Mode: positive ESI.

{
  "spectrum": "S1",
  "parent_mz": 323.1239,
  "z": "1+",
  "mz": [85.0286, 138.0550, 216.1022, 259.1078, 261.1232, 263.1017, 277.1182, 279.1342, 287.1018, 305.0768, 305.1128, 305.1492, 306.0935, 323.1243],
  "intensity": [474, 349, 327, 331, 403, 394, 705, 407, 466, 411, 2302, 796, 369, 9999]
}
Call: The ion is C15H19N2O6+. Retention 1.1 min.
Peaks: 85.0286 C4H5O2+; 138.0550 C7H8NO2+ (C8H11NO4 lost); 216.1022 C13H14NO2+ (C2H5NO4 lost); 259.1078 C14H15N2O3+ (CH2O2 + H2O lost); 261.1232 C14H17N2O3+ (CH2O3 lost); 277.1182 C14H17N2O4+ (CH2O2 lost); 279.1342 C14H19N2O4+ (CO2 lost); 305.1128 C15H17N2O5+ (H2O lost); 323.1243 C15H19N2O6+ (precursor)

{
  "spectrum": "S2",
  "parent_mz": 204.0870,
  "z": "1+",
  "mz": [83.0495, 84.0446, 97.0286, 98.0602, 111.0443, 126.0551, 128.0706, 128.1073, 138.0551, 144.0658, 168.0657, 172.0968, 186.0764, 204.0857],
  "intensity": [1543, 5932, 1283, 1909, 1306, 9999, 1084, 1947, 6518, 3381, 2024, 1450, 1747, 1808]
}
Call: The ion is C8H14NO5+. May be an in-source fragment. Retention 1.0 min.
Peaks: 83.0495 C5H7O+ (C3H7NO4 lost); 84.0446 C4H6NO+ (C4H8O4 lost); 97.0286 C5H5O2+ (C3H9NO3 lost); 98.0602 C5H8NO+ (C3H6O4 lost); 111.0443 C6H7O2+ (C2H7NO3 lost); 126.0551 C6H8NO2+ (C2H6O3 lost); 128.0706 C6H10NO2+ (C2H4O3 lost); 138.0551 C7H8NO2+ (CH6O3 lost); 144.0658 C6H10NO3+ (C2H4O2 lost); 168.0657 C8H10NO3+ (2 H2O lost); 186.0764 C8H12NO4+ (H2O lost); 204.0857 C8H14NO5+ (precursor)

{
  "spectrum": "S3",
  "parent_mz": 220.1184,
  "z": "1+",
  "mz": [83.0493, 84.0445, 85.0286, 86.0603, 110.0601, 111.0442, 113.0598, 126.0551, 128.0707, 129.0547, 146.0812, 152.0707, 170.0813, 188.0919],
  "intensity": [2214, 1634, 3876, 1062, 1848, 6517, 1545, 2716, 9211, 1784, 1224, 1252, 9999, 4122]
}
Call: C9H18NO5+; most likely C9H17NO5 as [M+H]+. No structure assigned. Retention 1.0 min.
Peaks: 83.0493 C5H7O+ (C4H11NO4 lost); 84.0445 C4H6NO+ (C5H12O4 lost); 85.0286 C4H5O2+ (C5H13NO3 lost); 86.0603 C4H8NO+ (C5H10O4 lost); 110.0601 C6H8NO+ (C3H10O4 lost); 111.0442 C6H7O2+ (C3H11NO3 lost); 113.0598 C6H9O2+ (C3H9NO3 lost); 126.0551 C6H8NO2+ (C3H10O3 lost); 128.0707 C6H10NO2+ (C3H8O3 lost); 129.0547 C6H9O3+ (C3H9NO2 lost); 146.0812 C6H12NO3+ (C3H6O2 lost); 152.0707 C8H10NO2+ (CH8O3 lost); 170.0813 C8H12NO3+ (CH6O2 lost); 188.0919 C8H14NO4+ (CH4O lost)

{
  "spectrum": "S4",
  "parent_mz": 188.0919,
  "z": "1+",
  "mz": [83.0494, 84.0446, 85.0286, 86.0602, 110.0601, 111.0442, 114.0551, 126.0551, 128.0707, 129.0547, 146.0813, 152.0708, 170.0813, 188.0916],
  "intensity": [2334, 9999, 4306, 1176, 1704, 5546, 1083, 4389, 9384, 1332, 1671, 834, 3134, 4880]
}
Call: The ion is C8H14NO4+. Likely class: Organooxygen compounds. May be an in-source fragment. Retention 1.0 min.
Peaks: 83.0494 C5H7O+ (C3H7NO3 lost); 84.0446 C4H6NO+ (C4H8O3 lost); 85.0286 C4H5O2+ (C4H9NO2 lost); 86.0602 C4H8NO+ (C4H6O3 lost); 110.0601 C6H8NO+ (C2H6O3 lost); 111.0442 C6H7O2+ (C2H7NO2 lost); 114.0551 C5H8NO2+ (C3H6O2 lost); 126.0551 C6H8NO2+ (C2H6O2 lost); 128.0707 C6H10NO2+ (C2H4O2 lost); 129.0547 C6H9O3+ (C2H5NO lost); 146.0813 C6H12NO3+ (C2H2O lost); 152.0708 C8H10NO2+ (2 H2O lost); 170.0813 C8H12NO3+ (H2O lost); 188.0916 C8H14NO4+ (precursor)

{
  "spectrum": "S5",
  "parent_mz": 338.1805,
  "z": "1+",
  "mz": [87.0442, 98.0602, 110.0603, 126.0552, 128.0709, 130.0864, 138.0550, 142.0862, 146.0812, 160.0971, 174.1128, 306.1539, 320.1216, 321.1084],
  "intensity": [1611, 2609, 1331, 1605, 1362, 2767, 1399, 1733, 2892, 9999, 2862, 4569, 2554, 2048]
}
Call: C14H28NO8+; most likely C14H27NO8 as [M+H]+. No structure assigned. Likely class: Organooxygen compounds. Retention 1.0 min.
Peaks: 87.0442 C4H7O2+; 98.0602 C5H8NO+; 110.0603 C6H8NO+; 126.0552 C6H8NO2+; 128.0709 C6H10NO2+; 130.0864 C6H12NO2+; 138.0550 C7H8NO2+; 142.0862 C7H12NO2+ (C7H16O6 lost); 146.0812 C6H12NO3+ (C8H16O5 lost); 160.0971 C7H14NO3+ (C7H14O5 lost); 174.1128 C8H16NO3+ (C6H12O5 lost); 306.1539 C13H24NO7+ (CH4O lost)

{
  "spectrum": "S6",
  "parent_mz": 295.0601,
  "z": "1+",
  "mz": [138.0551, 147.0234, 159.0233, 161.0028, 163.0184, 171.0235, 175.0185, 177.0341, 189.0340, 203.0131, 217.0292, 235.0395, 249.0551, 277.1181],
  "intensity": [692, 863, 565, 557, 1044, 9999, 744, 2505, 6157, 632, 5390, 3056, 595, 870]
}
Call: Formula only (level 4): ion C17H11O5+; adduct uncertain. Retention 0.9 min.
Peaks: 249.0551 C16H9O3+ (CH2O2 lost)

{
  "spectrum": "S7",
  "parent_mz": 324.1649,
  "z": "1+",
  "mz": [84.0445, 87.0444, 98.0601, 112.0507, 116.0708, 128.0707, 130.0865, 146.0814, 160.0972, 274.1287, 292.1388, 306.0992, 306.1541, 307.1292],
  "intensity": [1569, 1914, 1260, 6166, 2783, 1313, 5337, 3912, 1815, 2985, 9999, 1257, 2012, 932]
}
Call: C13H26NO8+; most likely C13H25NO8 as [M+H]+. No structure assigned. Likely class: Organooxygen compounds. Retention 1.0 min.
Peaks: 84.0445 C4H6NO+; 87.0444 C4H7O2+; 98.0601 C5H8NO+; 116.0708 C5H10NO2+; 128.0707 C6H10NO2+ (C7H16O6 lost); 130.0865 C6H12NO2+ (C7H14O6 lost); 146.0814 C6H12NO3+ (C7H14O5 lost); 160.0972 C7H14NO3+ (C6H12O5 lost); 274.1287 C12H20NO6+ (CH6O2 lost); 292.1388 C12H22NO7+ (CH4O lost); 306.1541 C13H24NO7+ (H2O lost)

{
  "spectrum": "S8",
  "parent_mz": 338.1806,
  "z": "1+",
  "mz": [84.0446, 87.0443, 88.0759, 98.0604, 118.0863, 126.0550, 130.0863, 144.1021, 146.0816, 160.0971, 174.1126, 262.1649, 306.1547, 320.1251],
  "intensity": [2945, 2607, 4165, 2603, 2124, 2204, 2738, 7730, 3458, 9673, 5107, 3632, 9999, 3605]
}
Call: The ion is C14H28NO8+. Likely class: Organooxygen compounds. Retention 0.9 min.
Peaks: 84.0446 C4H6NO+; 87.0443 C4H7O2+; 88.0759 C4H10NO+; 98.0604 C5H8NO+; 118.0863 C5H12NO2+; 126.0550 C6H8NO2+; 130.0863 C6H12NO2+; 144.1021 C7H14NO2+ (C7H14O6 lost); 146.0816 C6H12NO3+ (C8H16O5 lost); 160.0971 C7H14NO3+ (C7H14O5 lost); 174.1126 C8H16NO3+ (C6H12O5 lost); 262.1649 C12H24NO5+ (C2H4O3 lost); 306.1547 C13H24NO7+ (CH4O lost)

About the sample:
Source given for the study: environmental samples
Mass spectrometer: Q-Exactive
Preparation in this study: Dissolved organic matter extracts analysed by untargeted LC-MS/MS on a Q-Exactive instrument.
Study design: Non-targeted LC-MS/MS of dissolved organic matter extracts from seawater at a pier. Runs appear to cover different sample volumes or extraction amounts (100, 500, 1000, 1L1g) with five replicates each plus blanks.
Method: Q-Exactive LC-MS/MS
Material: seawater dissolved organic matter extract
Data set: DOM Scripps Pier - 02162016
